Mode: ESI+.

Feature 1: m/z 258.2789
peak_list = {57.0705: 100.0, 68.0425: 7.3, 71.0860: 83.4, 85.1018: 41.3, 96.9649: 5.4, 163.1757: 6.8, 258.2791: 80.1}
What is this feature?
Composition C16H36NO+; not identified further. Retention time: 305 s.
Fragment ions: 57.0705 C4H9+; 71.0860 C5H11+; 85.1018 C6H13+; 258.2791 precursor

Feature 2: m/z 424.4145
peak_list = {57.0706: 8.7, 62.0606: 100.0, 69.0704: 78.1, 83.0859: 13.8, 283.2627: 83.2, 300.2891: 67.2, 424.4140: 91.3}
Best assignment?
Ion C27H54NO2+, likely [M+H]+ of C27H53NO2; structure open. Likely class: Fatty Acyls. Retention time: 325 s.
Fragment ions: 57.0706 C4H9+; 62.0606 C2H8NO+; 69.0704 C5H9+; 83.0859 C6H11+; 283.2627 C18H35O2+; 424.4140 precursor
Possible structures for C27H53NO2 [M+H]+ (probability): CCCCCCCCCCCCCCCC(=O)OCCN1C(C)(C)CCCC1(C)C (in silico), p=0.19; other, p=0.81

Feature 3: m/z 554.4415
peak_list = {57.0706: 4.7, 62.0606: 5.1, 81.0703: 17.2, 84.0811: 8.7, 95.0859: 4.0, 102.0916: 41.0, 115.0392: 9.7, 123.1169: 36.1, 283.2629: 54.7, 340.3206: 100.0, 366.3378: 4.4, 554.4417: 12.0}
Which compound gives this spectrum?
Composition C32H60NO6+; not identified further. Likely class: Fatty Acyls. Retention time: 331 s.
Fragment ions: 57.0706 C4H9+; 62.0606 C2H8NO+; 81.0703 C6H9+; 84.0811 C5H10N+; 95.0859 C7H11+; 102.0916 C5H12NO+; 115.0392 C5H7O3+; 123.1169 C9H15+; 283.2629 C18H35O2+; 340.3206 C21H42NO2+; 366.3378 C23H44NO2+; 554.4417 precursor

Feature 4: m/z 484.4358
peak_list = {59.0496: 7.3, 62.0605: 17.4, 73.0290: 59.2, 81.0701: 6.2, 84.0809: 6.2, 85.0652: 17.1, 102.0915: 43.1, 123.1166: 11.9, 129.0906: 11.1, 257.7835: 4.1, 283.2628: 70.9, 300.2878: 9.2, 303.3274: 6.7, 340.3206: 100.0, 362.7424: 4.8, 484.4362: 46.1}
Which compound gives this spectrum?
Best ion formula, uncertain: C29H58NO4+. Retention time: 314 s.
Fragment ions: 59.0496 C3H7O+; 62.0605 C2H8NO+; 73.0290 C3H5O2+; 81.0701 C6H9+; 84.0809 C5H10N+; 85.0652 C5H9O+; 102.0915 C5H12NO+; 123.1166 C9H15+; 129.0906 C7H13O2+; 283.2628 C18H35O2+; 340.3206 C21H42NO2+; 484.4362 precursor

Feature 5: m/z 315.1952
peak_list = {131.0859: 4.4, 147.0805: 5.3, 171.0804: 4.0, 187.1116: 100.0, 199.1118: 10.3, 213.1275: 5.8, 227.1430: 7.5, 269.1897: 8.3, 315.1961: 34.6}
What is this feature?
1,4a-dimethyl-9-oxo-7-propan-2-yl-3,4,10,10a-tetrahydro-2H-phenanthrene-1-carboxylic acid, C20H26O3, [M+H]+, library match (level 2). SMILES CC(C)c1ccc2c(c1)C(=O)CC1C(C)(C(=O)O)CCCC21C. Class: Lipids and lipid-like molecules / Prenol lipids. Retention time: 319 s.
Fragment ions: 131.0859 C10H11+; 147.0805 C10H11O+; 171.0804 C12H11O+; 187.1116 C13H15O+; 199.1118 C14H15O+; 213.1275 C15H17O+; 227.1430 C16H19O+; 269.1897 C19H25O+; 315.1961 precursor

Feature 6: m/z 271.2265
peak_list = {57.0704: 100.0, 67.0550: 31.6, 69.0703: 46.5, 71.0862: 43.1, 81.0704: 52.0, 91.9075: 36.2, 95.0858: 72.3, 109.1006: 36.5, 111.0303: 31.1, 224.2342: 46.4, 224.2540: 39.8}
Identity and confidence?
Ion C16H31O3+, likely [M+H]+ of C16H30O3; structure open. Retention time: 326 s.
Fragment ions: 57.0704 C4H9+; 67.0550 C5H7+; 69.0703 C5H9+; 71.0862 C5H11+; 81.0704 C6H9+; 95.0858 C7H11+; 109.1006 C8H13+
Possible structures for C16H30O3 [M+H]+ (probability): methyl 4-oxopentadecanoate, CCCCCCCCCCCC(=O)CCC(=O)OC, p=0.09; methyl 3-oxopentadecanoate, CCCCCCCCCCCCC(=O)CC(=O)OC, p=0.04; other, p=0.87

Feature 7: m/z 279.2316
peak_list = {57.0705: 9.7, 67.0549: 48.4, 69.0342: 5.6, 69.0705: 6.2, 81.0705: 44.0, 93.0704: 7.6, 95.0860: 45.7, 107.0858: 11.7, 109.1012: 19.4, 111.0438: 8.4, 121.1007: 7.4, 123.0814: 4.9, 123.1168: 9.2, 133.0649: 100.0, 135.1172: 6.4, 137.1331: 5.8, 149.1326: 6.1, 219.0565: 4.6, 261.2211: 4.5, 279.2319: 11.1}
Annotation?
Composition C18H31O2+; not identified further. Likely class: Fatty Acyls. Retention time: 329 s.
Fragment ions: 57.0705 C4H9+; 67.0549 C5H7+; 69.0342 C4H5O+; 69.0705 C5H9+; 81.0705 C6H9+; 93.0704 C7H9+; 95.0860 C7H11+; 107.0858 C8H11+; 109.1012 C8H13+; 111.0438 C6H7O2+; 121.1007 C9H13+; 123.0814 C8H11O+; 123.1168 C9H15+; 133.0649 C9H9O+; 135.1172 C10H15+; 137.1331 C10H17+; 149.1326 C11H17+; 261.2211 C18H29O+; 279.2319 precursor

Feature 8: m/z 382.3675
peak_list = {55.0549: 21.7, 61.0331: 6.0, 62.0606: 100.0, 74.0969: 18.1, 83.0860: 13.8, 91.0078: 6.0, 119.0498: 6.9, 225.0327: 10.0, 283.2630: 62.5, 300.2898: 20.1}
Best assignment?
Lipid: NAE 22:1 (C24H47NO2, [M+H]+). Retention time: 321 s.
Fragment ions: 55.0549 C4H7+; 62.0606 C2H8NO+; 74.0969 C4H12N+; 83.0860 C6H11+; 283.2630 C18H35O2+; 300.2898 C18H38NO2+

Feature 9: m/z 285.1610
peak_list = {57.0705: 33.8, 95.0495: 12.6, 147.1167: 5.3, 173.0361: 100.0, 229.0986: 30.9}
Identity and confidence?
Ion C15H26O3P+, likely [M+H]+ of C15H25O3P; structure open. Likely class: Benzene and substituted derivatives. Retention time: 328 s.
Fragment ions: 57.0705 C4H9+; 147.1167 C11H15+; 173.0361 C7H10O3P+; 229.0986 C11H18O3P+
Possible structures for C15H25O3P [M+H]+ (probability): (2,4-ditert-butylphenoxy)-methylphosphinic acid, CC(C)(C)c1ccc(OP(C)(=O)O)c(C(C)(C)C)c1, p=0.32; (2,4-ditert-butylphenyl) methyl hydrogen phosphite, COP(O)Oc1ccc(C(C)(C)C)cc1C(C)(C)C, p=0.18; other, p=0.50

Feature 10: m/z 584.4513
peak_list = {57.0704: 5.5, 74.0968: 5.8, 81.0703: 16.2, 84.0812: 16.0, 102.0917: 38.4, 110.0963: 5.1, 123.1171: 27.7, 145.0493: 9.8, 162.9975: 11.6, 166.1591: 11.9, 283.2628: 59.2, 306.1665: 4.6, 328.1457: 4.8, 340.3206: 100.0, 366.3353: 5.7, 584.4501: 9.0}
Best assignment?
Ion C33H62NO7+, likely [M+H]+ of C33H61NO7; structure open. Likely class: Fatty Acyls. Retention time: 320 s.
Fragment ions: 57.0704 C4H9+; 74.0968 C4H12N+; 81.0703 C6H9+; 84.0812 C5H10N+; 102.0917 C5H12NO+; 110.0963 C7H12N+; 123.1171 C9H15+; 145.0493 C6H9O4+; 166.1591 C11H20N+; 283.2628 C18H35O2+; 340.3206 C21H42NO2+; 584.4501 precursor
Possible structures for C33H61NO7 [M+H]+ (probability): CCCCCCCCCCCCCCCC(=O)OCCN1C(C)(C)CC(OC(=O)CCC(=O)OCCO)CC1(C)C (in silico), p=0.19; other, p=0.81

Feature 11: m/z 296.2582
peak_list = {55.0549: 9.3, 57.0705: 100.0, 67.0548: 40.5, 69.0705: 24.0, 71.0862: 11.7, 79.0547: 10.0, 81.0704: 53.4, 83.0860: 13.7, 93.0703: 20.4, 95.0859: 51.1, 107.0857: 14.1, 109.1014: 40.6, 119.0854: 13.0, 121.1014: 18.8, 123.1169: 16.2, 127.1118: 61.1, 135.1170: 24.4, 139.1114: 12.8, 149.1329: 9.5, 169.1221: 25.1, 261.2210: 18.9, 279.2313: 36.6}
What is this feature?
Composition C18H34NO2+; not identified further. Retention time: 323 s.
Fragment ions: 55.0549 C4H7+; 57.0705 C4H9+; 67.0548 C5H7+; 69.0705 C5H9+; 71.0862 C5H11+; 79.0547 C6H7+; 81.0704 C6H9+; 83.0860 C6H11+; 93.0703 C7H9+; 95.0859 C7H11+; 107.0857 C8H11+; 109.1014 C8H13+; 119.0854 C9H11+; 121.1014 C9H13+; 123.1169 C9H15+; 127.1118 C8H15O+; 135.1170 C10H15+; 139.1114 C9H15O+; 149.1329 C11H17+; 169.1221 C10H17O2+; 261.2210 C18H29O+; 279.2313 C18H31O2+

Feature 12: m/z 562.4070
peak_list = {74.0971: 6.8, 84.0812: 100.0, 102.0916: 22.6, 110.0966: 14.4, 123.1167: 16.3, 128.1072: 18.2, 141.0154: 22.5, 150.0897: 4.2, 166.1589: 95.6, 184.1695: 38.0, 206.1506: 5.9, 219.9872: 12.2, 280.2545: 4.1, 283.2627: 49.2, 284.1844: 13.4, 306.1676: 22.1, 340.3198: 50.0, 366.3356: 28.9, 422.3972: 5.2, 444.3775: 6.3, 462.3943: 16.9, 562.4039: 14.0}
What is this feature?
Ion C31H57NNaO6+, likely [M+Na]+ of C31H57NO6; structure open. Likely class: Fatty Acyls. Retention time: 321 s.
Fragment ions: 74.0971 C4H12N+; 84.0812 C5H10N+; 102.0916 C5H12NO+; 110.0966 C7H12N+; 123.1167 C9H15+; 128.1072 C7H14NO+; 141.0154 C4H6NaO4+; 150.0897 C7H13NNaO+; 166.1589 C11H20N+; 184.1695 C11H22NO+; 283.2627 C18H35O2+; 284.1844 C13H27NNaO4+; 306.1676 C15H25NNaO4+; 366.3356 C21H45NNaO2+; 422.3972 C25H53NNaO2+; 462.3943 C29H52NO3+; 562.4039 precursor
Possible structures for C31H57NO6 [M+Na]+ (probability): CCCCCCCCCCCCCCCC(=O)OCCN1C(C)(C)CC(OC(=O)CCC(=O)O)CC1(C)C (in silico), p=0.19; other, p=0.81

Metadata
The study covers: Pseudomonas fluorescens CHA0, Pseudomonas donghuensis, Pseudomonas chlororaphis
MS platform: Q Exactive HF
Preparation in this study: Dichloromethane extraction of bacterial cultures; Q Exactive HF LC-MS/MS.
Extract: dichloromethane
Study: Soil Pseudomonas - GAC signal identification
Keywords: pseudomonas, two component system, biocontrol, antifungal
Repository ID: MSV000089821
